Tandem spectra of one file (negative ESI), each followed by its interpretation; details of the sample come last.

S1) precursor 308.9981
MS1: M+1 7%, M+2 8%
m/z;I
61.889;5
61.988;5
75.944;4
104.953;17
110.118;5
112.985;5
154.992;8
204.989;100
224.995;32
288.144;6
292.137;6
Likely formula C6H5F7O2 ([M-H+HCOONa]-, ion C7H5F7NaO4-). Another ion of the same compound would help confirm this. Retention time: 8.0 min. Collision energy 35.
Assigned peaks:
  224.995: C6H3F5NaO2- loss of CH2F2O2

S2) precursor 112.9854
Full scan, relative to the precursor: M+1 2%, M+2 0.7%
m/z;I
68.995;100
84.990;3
Ion formula C2F3O2-; adduct and structure open. Likely class: Carboxylic acids and derivatives. Possibly formed in the source. Retention time: 8.0 min. Collision energy 35.
Assigned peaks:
  68.995: CF3- loss of CO2

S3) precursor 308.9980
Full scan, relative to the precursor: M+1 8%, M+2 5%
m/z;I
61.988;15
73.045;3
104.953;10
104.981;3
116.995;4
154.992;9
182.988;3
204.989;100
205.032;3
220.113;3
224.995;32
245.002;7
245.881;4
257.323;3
Ion formula C7H5F7NaO4-; adduct and structure open. Another ion of the same compound would help confirm this. Retention time: 8.2 min. Collision energy 35.
Assigned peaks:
  245.002: C6H4F6NaO2- loss of CHFO2
  224.995: C6H3F5NaO2- loss of CH2F2O2

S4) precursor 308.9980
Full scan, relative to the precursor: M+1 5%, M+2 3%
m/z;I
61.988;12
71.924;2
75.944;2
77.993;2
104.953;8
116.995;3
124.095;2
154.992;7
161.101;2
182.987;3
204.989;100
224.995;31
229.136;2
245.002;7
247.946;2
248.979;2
Ion formula C7H5F7NaO4-; adduct and structure open. Another ion of the same compound would help confirm this. Retention time: 8.3 min. Collision energy 35.
Assigned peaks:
  245.002: C6H4F6NaO2- loss of CHFO2
  224.995: C6H3F5NaO2- loss of CH2F2O2

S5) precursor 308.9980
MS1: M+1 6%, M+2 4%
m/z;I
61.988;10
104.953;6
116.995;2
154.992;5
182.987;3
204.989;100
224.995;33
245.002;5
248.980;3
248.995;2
Likely formula C6H5F7O2 ([M-H+HCOONa]-, ion C7H5F7NaO4-). Another ion of the same compound would help confirm this. Retention time: 8.4 min. Collision energy 35.
Assigned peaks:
  245.002: C6H4F6NaO2- loss of CHFO2
  224.995: C6H3F5NaO2- loss of CH2F2O2

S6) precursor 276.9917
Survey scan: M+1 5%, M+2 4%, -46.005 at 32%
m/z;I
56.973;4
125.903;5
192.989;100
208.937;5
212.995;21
Ion formula C6H4F6NaO4-; adduct and structure open. Another ion of the same compound would help confirm this. Retention time: 8.5 min. Collision energy 35.
Assigned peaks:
  212.995: C5H3F5NaO2- loss of CHFO2
  192.989: C5H2F4NaO2- loss of CH2F2O2

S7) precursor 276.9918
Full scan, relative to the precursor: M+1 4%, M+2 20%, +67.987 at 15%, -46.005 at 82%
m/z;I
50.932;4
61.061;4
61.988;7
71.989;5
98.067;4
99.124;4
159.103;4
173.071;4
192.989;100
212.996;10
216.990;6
Ion formula C6H4F6NaO4-; adduct and structure open. Another ion of the same compound would help confirm this. Retention time: 8.7 min. Collision energy 35.
Assigned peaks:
  216.990: C4H3F5NaO3- loss of C2HFO
  212.996: C5H3F5NaO2- loss of CHFO2
  192.989: C5H2F4NaO2- loss of CH2F2O2

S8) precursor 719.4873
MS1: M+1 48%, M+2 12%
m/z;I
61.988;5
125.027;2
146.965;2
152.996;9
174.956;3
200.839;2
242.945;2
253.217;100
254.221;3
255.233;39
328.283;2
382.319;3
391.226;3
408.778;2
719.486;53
[M-H]- of PG 16:0_16:1, C38H73O10P (rule-based lipid annotation). Retention time: 8.9 min. Collision energy 35.
Assigned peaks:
  719.486: C38H72O10P- precursor
  255.233: C16H31O2-
  253.217: C16H29O2-
  152.996: C3H6O5P-

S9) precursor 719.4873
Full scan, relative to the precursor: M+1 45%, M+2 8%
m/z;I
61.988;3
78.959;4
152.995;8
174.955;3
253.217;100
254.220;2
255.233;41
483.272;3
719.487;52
PG 16:0_16:1, C38H73O10P, [M-H]-; phosphatidylglycerol (or its isomer BMP) by its class-specific fragments. Double-bond positions are not determined. Retention time: 9.0 min. Collision energy 35.
Assigned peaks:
  719.487: C38H72O10P- precursor
  255.233: C16H31O2-
  253.217: C16H29O2-
  152.995: C3H6O5P-
  78.959: O3P-

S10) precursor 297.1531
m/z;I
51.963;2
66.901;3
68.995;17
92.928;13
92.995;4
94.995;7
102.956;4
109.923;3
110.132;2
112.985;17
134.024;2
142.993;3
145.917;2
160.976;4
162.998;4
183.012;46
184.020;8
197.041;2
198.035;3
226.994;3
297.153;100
Likely formula C16H26O3S ([M-H]-, ion C16H25O3S-). Likely class: Benzene and substituted derivatives. Retention time: 9.0 min. Collision energy 35.
Assigned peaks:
  297.153: C16H25O3S- precursor
  184.020: C8H8O3S-•
  183.012: C8H7O3S-

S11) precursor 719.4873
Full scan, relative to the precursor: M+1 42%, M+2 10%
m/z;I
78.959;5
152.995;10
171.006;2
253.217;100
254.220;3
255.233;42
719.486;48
phosphatidylglycerol (or its isomer BMP); PG 16:0_16:1; C38H73O10P; [M-H]-. Retention time: 9.0 min. Collision energy 35.
Assigned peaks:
  719.486: C38H72O10P- precursor
  255.233: C16H31O2-
  253.217: C16H29O2-
  152.995: C3H6O5P-
  78.959: O3P-

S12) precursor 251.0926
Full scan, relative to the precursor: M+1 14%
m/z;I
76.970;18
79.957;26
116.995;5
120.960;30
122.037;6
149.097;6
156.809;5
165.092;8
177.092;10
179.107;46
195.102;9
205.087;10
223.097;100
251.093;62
Ion formula C13H15O5-; adduct and structure open. Retention time: 9.1 min. Collision energy 35.
Assigned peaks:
  251.093: C13H15O5- precursor
  223.097: C12H15O4- loss of CO
  205.087: C12H13O3- loss of CH2O2
  195.102: C11H15O3- loss of C2O2
  179.107: C11H15O2- loss of C2O3
  177.092: C11H13O2- loss of C2H2O3
  165.092: C10H13O2- loss of C3H2O3
  149.097: C10H13O-

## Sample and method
Sample origin: Vibrio cholerae
MS platform: Thermo Fusion Orbitrap
Study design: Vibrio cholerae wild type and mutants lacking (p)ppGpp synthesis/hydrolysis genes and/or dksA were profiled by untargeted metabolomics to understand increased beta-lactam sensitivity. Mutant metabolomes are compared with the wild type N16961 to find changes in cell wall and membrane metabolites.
Sample metadata: method: rp neg; strain: N16961 background; material: bacterial cells; sample source: Bacterial origin; factor: mutanat
Project: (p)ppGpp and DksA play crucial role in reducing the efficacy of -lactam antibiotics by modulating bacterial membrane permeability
